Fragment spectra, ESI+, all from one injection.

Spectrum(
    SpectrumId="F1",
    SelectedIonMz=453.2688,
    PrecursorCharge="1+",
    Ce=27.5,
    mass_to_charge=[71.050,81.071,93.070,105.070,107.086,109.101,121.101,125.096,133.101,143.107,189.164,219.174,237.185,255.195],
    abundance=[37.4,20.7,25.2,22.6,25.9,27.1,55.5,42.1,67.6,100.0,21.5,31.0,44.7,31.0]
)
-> Ion C21H41O10+, likely [M+H]+ of C21H40O10; structure open. Confidence 0.94.
Assigned peaks: 255.195 C15H27O3+; 237.185 C15H25O2+; 219.174 C15H23O+; 189.164 C14H21+; 143.107 C8H15O2+; 133.101 C10H13+; 125.096 C8H13O+; 121.101 C9H13+; 109.101 C8H13+; 107.086 C8H11+; 105.070 C8H9+; 93.070 C7H9+; 81.071 C6H9+; 71.050 C4H7O+

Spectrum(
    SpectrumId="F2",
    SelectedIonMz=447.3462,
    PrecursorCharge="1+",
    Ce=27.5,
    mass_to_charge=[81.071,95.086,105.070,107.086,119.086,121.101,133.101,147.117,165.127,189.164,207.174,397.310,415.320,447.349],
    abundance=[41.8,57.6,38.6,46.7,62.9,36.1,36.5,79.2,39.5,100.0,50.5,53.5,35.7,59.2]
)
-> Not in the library, but it fragments like Protopanaxatriol (CC(C)=CCCC(C)(O)C1CCC2(C)C1C(O)CC1C3(C)CCC(O)C(C)(C)C3C(O)CC12C) offset by -30.0470 = -C2H6. Formula C28H46O4, [M+H]+. The formula is firmer than the structure.
Assigned peaks: 447.349 precursor; 189.164 C14H21+; 147.117 C11H15+; 133.101 C10H13+; 121.101 C9H13+; 119.086 C9H11+; 107.086 C8H11+; 105.070 C8H9+; 95.086 C7H11+; 81.071 C6H9+

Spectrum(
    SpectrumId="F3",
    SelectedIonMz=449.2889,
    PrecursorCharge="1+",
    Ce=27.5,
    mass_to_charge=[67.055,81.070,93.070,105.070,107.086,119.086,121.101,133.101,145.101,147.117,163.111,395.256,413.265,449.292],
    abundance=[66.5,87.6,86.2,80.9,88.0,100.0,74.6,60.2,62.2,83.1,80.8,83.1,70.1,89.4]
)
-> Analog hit: cholic acid | CC(CCC(=O)O)C1CCC2C3C(O)CC4CC(O)CCC4(C)C3CC(O)C12C | [M+H-H2O]+ | delta +58.0055 | +C2H2O2. Ion formula C26H41O6+. Treat the relationship as a lead only.
Assigned peaks: 449.292 precursor; 147.117 C11H15+; 145.101 C11H13+; 133.101 C10H13+; 121.101 C9H13+; 119.086 C9H11+; 107.086 C8H11+; 105.070 C8H9+; 93.070 C7H9+; 81.070 C6H9+; 67.055 C5H7+

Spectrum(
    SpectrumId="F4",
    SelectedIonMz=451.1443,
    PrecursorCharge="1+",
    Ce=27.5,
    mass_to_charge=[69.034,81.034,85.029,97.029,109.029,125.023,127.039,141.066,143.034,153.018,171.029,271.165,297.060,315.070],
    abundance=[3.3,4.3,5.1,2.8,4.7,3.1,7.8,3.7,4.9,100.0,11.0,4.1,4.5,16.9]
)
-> Ion C18H27O13+, likely [M+H]+ of C18H26O13; structure open. Confidence 0.99.
Assigned peaks: 315.070 C13H15O9+; 171.029 C7H7O5+; 153.018 C7H5O4+; 143.034 C6H7O4+; 127.039 C6H7O3+; 109.029 C6H5O2+; 85.029 C4H5O2+; 81.034 C5H5O+
Possible structures for C18H26O13 [M+H]+ (probability): CC(O)(CO)C(O)COC1OC(COC(=O)c2cc(O)c(O)c(O)c2)C(O)C(O)C1O (0.12); CC(O)(COC1OC(COC(=O)c2cc(O)c(O)c(O)c2)C(O)C(O)C1O)C(O)CO (in silico) (0.06); something else (0.82)

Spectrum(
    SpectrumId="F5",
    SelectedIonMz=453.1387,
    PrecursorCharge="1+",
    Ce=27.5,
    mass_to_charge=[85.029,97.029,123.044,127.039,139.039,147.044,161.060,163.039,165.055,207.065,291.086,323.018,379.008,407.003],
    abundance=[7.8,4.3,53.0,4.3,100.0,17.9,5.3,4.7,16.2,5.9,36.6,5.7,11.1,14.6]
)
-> Ion C21H25O11+, likely [M+H]+ of C21H24O11; structure open. Class: Flavonoids. Confidence 0.96.
Assigned peaks: 291.086 C15H15O6+; 207.065 C11H11O4+; 165.055 C9H9O3+; 163.039 C9H7O3+; 161.060 C10H9O2+; 147.044 C9H7O2+; 139.039 C7H7O3+; 127.039 C6H7O3+; 123.044 C7H7O2+; 97.029 C5H5O2+; 85.029 C4H5O2+
Possible structures for C21H24O11 [M+H]+ (probability): Catechin 7-O-glucopyranoside, OCC1OC(Oc2cc(O)c3c(c2)OC(c2ccc(O)c(O)c2)C(O)C3)C(O)C(O)C1O (0.50); Catechin-5-O-glucoside, OCC1OC(Oc2cc(O)cc3c2CC(O)C(c2ccc(O)c(O)c2)O3)C(O)C(O)C1O (0.17); Catechin 4'-O-glucopyranoside, OCC1OC(Oc2ccc(C3Oc4cc(O)cc(O)c4CC3O)cc2O)C(O)C(O)C1O (0.07); Catechin 3'-glucoside, OCC1OC(Oc2cc(C3Oc4cc(O)cc(O)c4CC3O)ccc2O)C(O)C(O)C1O (0.05); something else (0.21)

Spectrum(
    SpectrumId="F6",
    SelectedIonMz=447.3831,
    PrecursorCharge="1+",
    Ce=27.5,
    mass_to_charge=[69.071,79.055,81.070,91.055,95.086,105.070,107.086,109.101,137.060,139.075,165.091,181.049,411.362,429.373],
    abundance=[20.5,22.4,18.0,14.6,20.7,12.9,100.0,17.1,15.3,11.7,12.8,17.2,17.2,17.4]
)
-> The ion is C29H51O3+. Confidence 1.00.
Assigned peaks: 429.373 C29H49O2+; 411.362 C29H47O+; 165.091 C10H13O2+; 139.075 C8H11O2+; 137.060 C8H9O2+; 109.101 C8H13+; 107.086 C8H11+; 105.070 C8H9+; 95.086 C7H11+; 91.055 C7H7+; 81.070 C6H9+; 79.055 C6H7+; 69.071 C5H9+

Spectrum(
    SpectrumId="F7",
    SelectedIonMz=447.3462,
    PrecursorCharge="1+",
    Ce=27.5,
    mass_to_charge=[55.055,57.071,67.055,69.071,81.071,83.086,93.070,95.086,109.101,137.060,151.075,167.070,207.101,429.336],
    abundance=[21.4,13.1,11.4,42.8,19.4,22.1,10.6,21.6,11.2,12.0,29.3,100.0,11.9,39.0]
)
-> The ion is C28H47O4+. Confidence 0.91.
Assigned peaks: 429.336 C28H45O3+; 207.101 C12H15O3+; 167.070 C9H11O3+; 151.075 C9H11O2+; 137.060 C8H9O2+; 109.101 C8H13+; 95.086 C7H11+; 93.070 C7H9+; 83.086 C6H11+; 81.071 C6H9+; 69.071 C5H9+; 67.055 C5H7+; 57.071 C4H9+; 55.055 C4H7+

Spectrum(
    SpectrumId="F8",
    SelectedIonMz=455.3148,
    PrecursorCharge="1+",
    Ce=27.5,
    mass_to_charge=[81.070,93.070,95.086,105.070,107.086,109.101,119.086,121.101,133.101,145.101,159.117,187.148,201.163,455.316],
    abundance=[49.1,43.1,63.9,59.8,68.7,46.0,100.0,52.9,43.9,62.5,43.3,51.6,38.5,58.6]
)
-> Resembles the [M+H-H2O]+ spectrum of Asiatic Acid (CC1CCC2(C(=O)O)CCC3(C)C(=CCC4C5(C)CC(O)C(O)C(C)(CO)C5CCC43C)C2C1C, m/z 471.3469); the precursor differs by -CH4. Ion formula C29H43O4+. The formula is firmer than the structure.
Assigned peaks: 455.316 precursor; 201.163 C15H21+; 187.148 C14H19+; 159.117 C12H15+; 145.101 C11H13+; 133.101 C10H13+; 121.101 C9H13+; 119.086 C9H11+; 109.101 C8H13+; 107.086 C8H11+; 105.070 C8H9+; 95.086 C7H11+; 93.070 C7H9+; 81.070 C6H9+

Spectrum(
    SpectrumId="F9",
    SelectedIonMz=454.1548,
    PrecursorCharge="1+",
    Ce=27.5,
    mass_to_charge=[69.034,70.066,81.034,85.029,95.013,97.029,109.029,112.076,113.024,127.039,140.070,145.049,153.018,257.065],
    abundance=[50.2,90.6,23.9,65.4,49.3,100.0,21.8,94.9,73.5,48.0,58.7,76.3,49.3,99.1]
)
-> Ion formula probably C17H28NO13+. Confidence 0.83.
Assigned peaks: 257.065 C11H13O7+; 153.018 C7H5O4+; 145.049 C6H9O4+; 127.039 C6H7O3+; 113.024 C5H5O3+; 109.029 C6H5O2+; 97.029 C5H5O2+; 95.013 C5H3O2+; 85.029 C4H5O2+; 81.034 C5H5O+; 69.034 C4H5O+

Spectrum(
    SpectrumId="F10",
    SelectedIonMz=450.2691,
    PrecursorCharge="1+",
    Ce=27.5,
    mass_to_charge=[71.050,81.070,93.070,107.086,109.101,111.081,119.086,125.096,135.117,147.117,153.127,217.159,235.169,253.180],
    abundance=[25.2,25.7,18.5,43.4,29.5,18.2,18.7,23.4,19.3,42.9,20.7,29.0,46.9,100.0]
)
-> Ion C21H40NO9+, likely [M+NH4]+ of C21H36O9; structure open. Confidence 0.98.
Assigned peaks: 253.180 C15H25O3+; 235.169 C15H23O2+; 217.159 C15H21O+; 153.127 C10H17O+; 147.117 C11H15+; 135.117 C10H15+; 125.096 C8H13O+; 119.086 C9H11+; 111.081 C7H11O+; 109.101 C8H13+; 107.086 C8H11+; 93.070 C7H9+; 81.070 C6H9+; 71.050 C4H7O+
Possible structures for C21H36O9 [M+NH4]+ (probability): Glucosyl (2E,6E,10x)-10,11-dihydroxy-2,6-farnesadienoate, CC(=CC(=O)OC1OC(CO)C(O)C(O)C1O)CCC=C(C)CCC(O)C(C)(C)O (0.32); something else (0.68)

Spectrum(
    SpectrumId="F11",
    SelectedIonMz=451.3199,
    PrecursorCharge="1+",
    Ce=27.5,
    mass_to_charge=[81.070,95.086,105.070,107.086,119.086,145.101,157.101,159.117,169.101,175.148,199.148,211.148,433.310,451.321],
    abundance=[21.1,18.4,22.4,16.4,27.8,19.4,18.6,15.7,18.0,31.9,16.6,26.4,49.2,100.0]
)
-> The ion is C30H43O3+. Confidence 1.00.
Assigned peaks: 451.321 precursor; 433.310 C30H41O2+; 211.148 C16H19+; 199.148 C15H19+; 175.148 C13H19+; 169.101 C13H13+; 159.117 C12H15+; 157.101 C12H13+; 145.101 C11H13+; 119.086 C9H11+; 107.086 C8H11+; 105.070 C8H9+; 95.086 C7H11+; 81.070 C6H9+

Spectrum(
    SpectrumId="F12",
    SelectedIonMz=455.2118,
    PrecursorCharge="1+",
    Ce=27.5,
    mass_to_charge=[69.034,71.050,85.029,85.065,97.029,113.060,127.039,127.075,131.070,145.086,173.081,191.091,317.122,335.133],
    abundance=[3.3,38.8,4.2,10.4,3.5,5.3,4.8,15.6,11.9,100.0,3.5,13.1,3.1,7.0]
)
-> Ion C19H35O12+, likely [M+H]+ of C19H34O12; structure open. Confidence 0.99.
Assigned peaks: 335.133 C14H23O9+; 191.091 C8H15O5+; 145.086 C7H13O3+; 131.070 C6H11O3+; 127.075 C7H11O2+; 127.039 C6H7O3+; 113.060 C6H9O2+; 85.065 C5H9O+; 85.029 C4H5O2+; 71.050 C4H7O+

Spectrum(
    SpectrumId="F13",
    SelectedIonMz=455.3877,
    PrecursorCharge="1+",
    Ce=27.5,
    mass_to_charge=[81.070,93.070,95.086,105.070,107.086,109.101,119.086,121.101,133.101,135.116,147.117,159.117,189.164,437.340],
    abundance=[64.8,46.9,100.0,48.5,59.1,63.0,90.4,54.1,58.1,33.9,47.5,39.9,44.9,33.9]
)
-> The ion is C31H51O2+. Class: Prenol lipids. Confidence 0.96.
Assigned peaks: 189.164 C14H21+; 159.117 C12H15+; 147.117 C11H15+; 135.116 C10H15+; 133.101 C10H13+; 121.101 C9H13+; 119.086 C9H11+; 109.101 C8H13+; 107.086 C8H11+; 105.070 C8H9+; 95.086 C7H11+; 93.070 C7H9+; 81.070 C6H9+

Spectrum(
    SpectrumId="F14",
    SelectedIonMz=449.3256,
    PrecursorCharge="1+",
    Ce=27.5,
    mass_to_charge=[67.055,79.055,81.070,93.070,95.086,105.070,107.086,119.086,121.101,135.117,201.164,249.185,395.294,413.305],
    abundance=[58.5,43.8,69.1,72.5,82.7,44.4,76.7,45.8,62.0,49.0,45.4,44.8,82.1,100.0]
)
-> Level 3: related to the [M+H-H2O]+ ion of cholic acid, CC(CCC(=O)O)C1CCC2C3C(O)CC4CC(O)CCC4(C)C3CC(O)C12C, with +C3H6O (+58.0419 Da). That gives C27H45O5+. The formula is firmer than the structure.
Assigned peaks: 413.305 C27H41O3+; 395.294 C27H39O2+; 201.164 C15H21+; 135.117 C10H15+; 121.101 C9H13+; 119.086 C9H11+; 107.086 C8H11+; 105.070 C8H9+; 95.086 C7H11+; 93.070 C7H9+; 81.070 C6H9+; 79.055 C6H7+; 67.055 C5H7+

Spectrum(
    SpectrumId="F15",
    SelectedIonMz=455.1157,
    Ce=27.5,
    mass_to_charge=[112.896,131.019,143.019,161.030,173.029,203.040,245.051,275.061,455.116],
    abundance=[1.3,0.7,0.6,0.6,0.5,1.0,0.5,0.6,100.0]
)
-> No annotation.

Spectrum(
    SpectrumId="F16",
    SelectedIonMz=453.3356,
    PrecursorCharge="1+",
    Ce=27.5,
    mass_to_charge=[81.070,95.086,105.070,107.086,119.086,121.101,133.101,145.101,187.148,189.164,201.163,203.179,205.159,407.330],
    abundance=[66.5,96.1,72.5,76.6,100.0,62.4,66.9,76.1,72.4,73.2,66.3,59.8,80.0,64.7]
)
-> The ion is C30H45O3+. Class: Prenol lipids. Confidence 1.00.
Assigned peaks: 407.330 C29H43O+; 205.159 C14H21O+; 203.179 C15H23+; 201.163 C15H21+; 189.164 C14H21+; 187.148 C14H19+; 145.101 C11H13+; 133.101 C10H13+; 121.101 C9H13+; 119.086 C9H11+; 107.086 C8H11+; 105.070 C8H9+; 95.086 C7H11+; 81.070 C6H9+

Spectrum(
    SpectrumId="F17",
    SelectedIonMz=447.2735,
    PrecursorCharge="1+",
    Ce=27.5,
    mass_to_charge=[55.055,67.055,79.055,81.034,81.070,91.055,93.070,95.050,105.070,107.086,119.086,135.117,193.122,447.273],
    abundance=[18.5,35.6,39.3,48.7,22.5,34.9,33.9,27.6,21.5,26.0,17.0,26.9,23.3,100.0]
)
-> The ion is C26H39O6+. Confidence 0.99.
Assigned peaks: 447.273 precursor; 193.122 C12H17O2+; 135.117 C10H15+; 119.086 C9H11+; 107.086 C8H11+; 105.070 C8H9+; 95.050 C6H7O+; 93.070 C7H9+; 91.055 C7H7+; 81.070 C6H9+; 81.034 C5H5O+; 79.055 C6H7+; 67.055 C5H7+; 55.055 C4H7+

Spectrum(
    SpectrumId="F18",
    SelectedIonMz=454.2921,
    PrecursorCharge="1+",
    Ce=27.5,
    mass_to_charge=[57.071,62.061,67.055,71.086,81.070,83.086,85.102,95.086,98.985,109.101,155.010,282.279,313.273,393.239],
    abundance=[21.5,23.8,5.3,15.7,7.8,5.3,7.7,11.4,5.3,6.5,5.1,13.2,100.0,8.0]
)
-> lysophosphatidylethanolamine; LPE 16:0; C21H44NO7P; [M+H]+.
Assigned peaks: 393.239 C19H38O6P+; 313.273 C19H37O3+; 282.279 C18H36NO+; 155.010 C3H8O5P+; 109.101 C8H13+; 98.985 H4O4P+; 95.086 C7H11+; 85.102 C6H13+; 83.086 C6H11+; 81.070 C6H9+; 71.086 C5H11+; 67.055 C5H7+; 62.061 C2H8NO+; 57.071 C4H9+

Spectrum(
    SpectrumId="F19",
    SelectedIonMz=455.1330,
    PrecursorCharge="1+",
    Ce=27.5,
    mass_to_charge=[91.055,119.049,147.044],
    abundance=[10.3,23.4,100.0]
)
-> Ion formula probably C24H23O9+. Confidence 0.79.
Assigned peaks: 147.044 C9H7O2+; 119.049 C8H7O+; 91.055 C7H7+

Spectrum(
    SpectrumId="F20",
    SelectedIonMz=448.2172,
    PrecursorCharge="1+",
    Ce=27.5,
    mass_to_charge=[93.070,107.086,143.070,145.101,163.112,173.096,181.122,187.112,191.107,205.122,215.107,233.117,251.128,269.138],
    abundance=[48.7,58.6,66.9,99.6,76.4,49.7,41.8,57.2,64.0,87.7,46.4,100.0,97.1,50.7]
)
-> Ion C20H34NO10+, likely [M+NH4]+ of C20H30O10; structure open. Confidence 0.96.
Assigned peaks: 269.138 C14H21O5+; 251.128 C14H19O4+; 233.117 C14H17O3+; 215.107 C14H15O2+; 205.122 C13H17O2+; 191.107 C12H15O2+; 187.112 C13H15O+; 181.122 C11H17O2+; 173.096 C12H13O+; 163.112 C11H15O+; 145.101 C11H13+; 143.070 C7H11O3+; 107.086 C8H11+; 93.070 C7H9+
Possible structures for C20H30O10 [M+NH4]+ (probability): CC(C=CC(=O)O)=CC=CCC(OC1OC(CO)C(O)C(O)C1O)C(C)CC(=O)O (0.41); something else (0.59)

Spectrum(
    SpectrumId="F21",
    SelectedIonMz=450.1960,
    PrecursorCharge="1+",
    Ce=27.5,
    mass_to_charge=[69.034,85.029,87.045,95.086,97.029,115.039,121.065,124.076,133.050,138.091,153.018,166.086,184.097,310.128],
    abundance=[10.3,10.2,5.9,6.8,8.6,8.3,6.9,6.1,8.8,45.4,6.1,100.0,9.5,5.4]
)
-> Ion formula probably C19H32NO11+. Confidence 0.81.
Assigned peaks: 184.097 C9H14NO3+; 166.086 C9H12NO2+; 153.018 C7H5O4+; 133.050 C5H9O4+; 121.065 C8H9O+; 115.039 C5H7O3+; 97.029 C5H5O2+; 95.086 C7H11+; 87.045 C4H7O2+; 85.029 C4H5O2+; 69.034 C4H5O+

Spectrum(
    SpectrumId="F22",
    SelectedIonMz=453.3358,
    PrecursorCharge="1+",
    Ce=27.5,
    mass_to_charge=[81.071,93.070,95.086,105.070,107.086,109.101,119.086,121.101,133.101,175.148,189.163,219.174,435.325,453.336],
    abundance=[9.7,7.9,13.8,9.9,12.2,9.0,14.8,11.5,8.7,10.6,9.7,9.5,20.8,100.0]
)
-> The ion is C30H45O3+. Class: Prenol lipids. Confidence 1.00.
Assigned peaks: 453.336 precursor; 435.325 C30H43O2+; 219.174 C15H23O+; 189.163 C14H21+; 175.148 C13H19+; 133.101 C10H13+; 121.101 C9H13+; 119.086 C9H11+; 109.101 C8H13+; 107.086 C8H11+; 105.070 C8H9+; 95.086 C7H11+; 93.070 C7H9+; 81.071 C6H9+

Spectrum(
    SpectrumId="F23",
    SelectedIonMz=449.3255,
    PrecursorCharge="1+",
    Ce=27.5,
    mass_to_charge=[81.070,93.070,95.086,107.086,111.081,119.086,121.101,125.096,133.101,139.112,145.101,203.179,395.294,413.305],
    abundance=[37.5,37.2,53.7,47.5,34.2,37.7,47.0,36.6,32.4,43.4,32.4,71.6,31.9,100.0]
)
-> The ion is C27H45O5+. Class: Steroids and steroid derivatives. Confidence 0.99.
Assigned peaks: 413.305 C27H41O3+; 395.294 C27H39O2+; 203.179 C15H23+; 145.101 C11H13+; 139.112 C9H15O+; 133.101 C10H13+; 125.096 C8H13O+; 121.101 C9H13+; 119.086 C9H11+; 111.081 C7H11O+; 107.086 C8H11+; 95.086 C7H11+; 93.070 C7H9+; 81.070 C6H9+

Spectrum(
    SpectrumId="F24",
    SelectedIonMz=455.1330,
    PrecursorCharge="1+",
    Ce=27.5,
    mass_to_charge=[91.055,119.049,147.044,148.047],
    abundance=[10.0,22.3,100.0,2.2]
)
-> Ion formula probably C24H23O9+. Confidence 0.79.
Assigned peaks: 147.044 C9H7O2+; 119.049 C8H7O+; 91.055 C7H7+

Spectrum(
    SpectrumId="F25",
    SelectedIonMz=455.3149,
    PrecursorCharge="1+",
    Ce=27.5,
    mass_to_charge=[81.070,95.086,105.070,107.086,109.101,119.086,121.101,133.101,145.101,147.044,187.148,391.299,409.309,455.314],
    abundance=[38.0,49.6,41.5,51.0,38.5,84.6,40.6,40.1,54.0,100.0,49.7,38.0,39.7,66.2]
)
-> Level 3: related to the [M+H-H2O]+ ion of Asiatic Acid, CC1CCC2(C(=O)O)CCC3(C)C(=CCC4C5(C)CC(O)C(O)C(C)(CO)C5CCC43C)C2C1C, with -CH4 (-16.0313 Da). That gives C29H43O4+. The link is tentative.
Assigned peaks: 455.314 precursor; 391.299 C28H39O+; 187.148 C14H19+; 145.101 C11H13+; 133.101 C10H13+; 121.101 C9H13+; 119.086 C9H11+; 109.101 C8H13+; 107.086 C8H11+; 105.070 C8H9+; 95.086 C7H11+; 81.070 C6H9+

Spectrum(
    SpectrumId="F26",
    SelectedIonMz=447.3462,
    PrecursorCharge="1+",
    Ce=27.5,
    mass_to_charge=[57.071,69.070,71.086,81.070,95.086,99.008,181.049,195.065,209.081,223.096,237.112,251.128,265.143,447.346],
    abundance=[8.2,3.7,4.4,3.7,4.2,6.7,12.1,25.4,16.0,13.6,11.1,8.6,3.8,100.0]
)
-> The ion is C28H47O4+. Confidence 0.93.
Assigned peaks: 447.346 precursor; 265.143 C15H21O4+; 251.128 C14H19O4+; 237.112 C13H17O4+; 223.096 C12H15O4+; 209.081 C11H13O4+; 195.065 C10H11O4+; 181.049 C9H9O4+; 99.008 C4H3O3+; 95.086 C7H11+; 81.070 C6H9+; 71.086 C5H11+; 69.070 C5H9+; 57.071 C4H9+

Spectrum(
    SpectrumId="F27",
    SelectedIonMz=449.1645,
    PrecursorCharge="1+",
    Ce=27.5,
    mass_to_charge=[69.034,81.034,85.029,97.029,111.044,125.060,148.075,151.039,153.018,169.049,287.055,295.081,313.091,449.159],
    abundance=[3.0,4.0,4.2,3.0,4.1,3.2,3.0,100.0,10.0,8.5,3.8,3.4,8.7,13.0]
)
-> Ion C19H29O12+, likely [M+H]+ of C19H28O12; structure open. Confidence 0.98.
Assigned peaks: 313.091 C14H17O8+; 169.049 C8H9O4+; 153.018 C7H5O4+; 151.039 C8H7O3+; 111.044 C6H7O2+; 85.029 C4H5O2+; 81.034 C5H5O+

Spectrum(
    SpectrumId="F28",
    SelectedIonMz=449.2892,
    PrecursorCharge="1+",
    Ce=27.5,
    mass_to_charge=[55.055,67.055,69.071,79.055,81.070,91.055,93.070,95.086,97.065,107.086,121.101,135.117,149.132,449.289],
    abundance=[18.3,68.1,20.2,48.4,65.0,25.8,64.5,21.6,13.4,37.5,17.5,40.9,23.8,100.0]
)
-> The ion is C26H41O6+. Confidence 0.99.
Assigned peaks: 449.289 precursor; 149.132 C11H17+; 135.117 C10H15+; 121.101 C9H13+; 107.086 C8H11+; 97.065 C6H9O+; 95.086 C7H11+; 93.070 C7H9+; 91.055 C7H7+; 81.070 C6H9+; 79.055 C6H7+; 69.071 C5H9+; 67.055 C5H7+; 55.055 C4H7+

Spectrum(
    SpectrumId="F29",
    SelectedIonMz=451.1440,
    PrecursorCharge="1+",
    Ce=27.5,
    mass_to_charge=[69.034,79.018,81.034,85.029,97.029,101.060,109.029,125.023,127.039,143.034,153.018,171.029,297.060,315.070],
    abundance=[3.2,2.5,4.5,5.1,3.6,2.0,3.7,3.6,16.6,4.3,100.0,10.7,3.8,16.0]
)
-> The ion is C18H27O13+. Confidence 0.99.
Assigned peaks: 315.070 C13H15O9+; 171.029 C7H7O5+; 153.018 C7H5O4+; 143.034 C6H7O4+; 127.039 C6H7O3+; 85.029 C4H5O2+; 81.034 C5H5O+

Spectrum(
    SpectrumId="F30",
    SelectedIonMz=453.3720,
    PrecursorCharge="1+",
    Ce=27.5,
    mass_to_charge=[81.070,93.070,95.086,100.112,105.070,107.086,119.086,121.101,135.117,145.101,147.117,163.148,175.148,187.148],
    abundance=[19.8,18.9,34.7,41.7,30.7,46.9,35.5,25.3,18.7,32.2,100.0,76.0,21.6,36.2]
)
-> The ion is C31H49O2+. Class: Prenol lipids. Confidence 0.99.
Assigned peaks: 187.148 C14H19+; 175.148 C13H19+; 163.148 C12H19+; 147.117 C11H15+; 145.101 C11H13+; 135.117 C10H15+; 121.101 C9H13+; 119.086 C9H11+; 107.086 C8H11+; 105.070 C8H9+; 95.086 C7H11+; 93.070 C7H9+; 81.070 C6H9+

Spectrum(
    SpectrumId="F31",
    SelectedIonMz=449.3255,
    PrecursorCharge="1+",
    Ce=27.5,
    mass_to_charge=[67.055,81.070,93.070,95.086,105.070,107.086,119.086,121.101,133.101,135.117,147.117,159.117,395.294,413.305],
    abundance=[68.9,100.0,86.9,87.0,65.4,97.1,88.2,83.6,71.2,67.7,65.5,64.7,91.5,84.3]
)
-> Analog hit: cholic acid | CC(CCC(=O)O)C1CCC2C3C(O)CC4CC(O)CCC4(C)C3CC(O)C12C | [M+H-H2O]+ | delta +58.0419 | +C3H6O. Ion formula C27H45O5+. The scaffold is a hypothesis.
Assigned peaks: 413.305 C27H41O3+; 395.294 C27H39O2+; 159.117 C12H15+; 147.117 C11H15+; 135.117 C10H15+; 133.101 C10H13+; 121.101 C9H13+; 119.086 C9H11+; 107.086 C8H11+; 105.070 C8H9+; 95.086 C7H11+; 93.070 C7H9+; 81.070 C6H9+; 67.055 C5H7+

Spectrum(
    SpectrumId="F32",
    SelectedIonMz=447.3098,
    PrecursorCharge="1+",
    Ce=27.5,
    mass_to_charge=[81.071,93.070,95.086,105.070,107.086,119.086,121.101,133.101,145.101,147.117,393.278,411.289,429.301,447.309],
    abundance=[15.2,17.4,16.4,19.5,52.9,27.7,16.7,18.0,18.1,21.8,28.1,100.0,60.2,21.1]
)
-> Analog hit: cholic acid | CC(CCC(=O)O)C1CCC2C3C(O)CC4CC(O)CCC4(C)C3CC(O)C12C | [M+H-H2O]+ | delta +56.0262 | +C3H4O. That gives C27H43O5+. The scaffold is a hypothesis.
Assigned peaks: 447.309 precursor; 429.301 C27H41O4+; 411.289 C27H39O3+; 393.278 C27H37O2+; 147.117 C11H15+; 145.101 C11H13+; 133.101 C10H13+; 121.101 C9H13+; 119.086 C9H11+; 107.086 C8H11+; 105.070 C8H9+; 95.086 C7H11+; 93.070 C7H9+; 81.071 C6H9+

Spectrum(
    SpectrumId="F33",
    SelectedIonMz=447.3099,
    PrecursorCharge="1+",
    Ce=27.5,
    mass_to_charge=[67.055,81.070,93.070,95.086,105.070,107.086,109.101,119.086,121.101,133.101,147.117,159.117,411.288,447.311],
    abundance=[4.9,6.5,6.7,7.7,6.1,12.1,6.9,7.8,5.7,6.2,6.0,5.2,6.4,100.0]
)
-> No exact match. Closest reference: cholic acid, CC(CCC(=O)O)C1CCC2C3C(O)CC4CC(O)CCC4(C)C3CC(O)C12C ([M+H-H2O]+ 391.2843), shifted by +56.0262 (+C3H4O). That gives C27H43O5+. The link is tentative.
Assigned peaks: 447.311 precursor; 411.288 C27H39O3+; 159.117 C12H15+; 147.117 C11H15+; 133.101 C10H13+; 121.101 C9H13+; 119.086 C9H11+; 109.101 C8H13+; 107.086 C8H11+; 105.070 C8H9+; 95.086 C7H11+; 93.070 C7H9+; 81.070 C6H9+; 67.055 C5H7+

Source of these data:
Organism listed for the study: Quercus aliena var. acutiserrata
Instrument: Q Exactive
Project: Reference metabolome of Quercus aliena var. acutiserrata, several tissues, redundant spectra removed
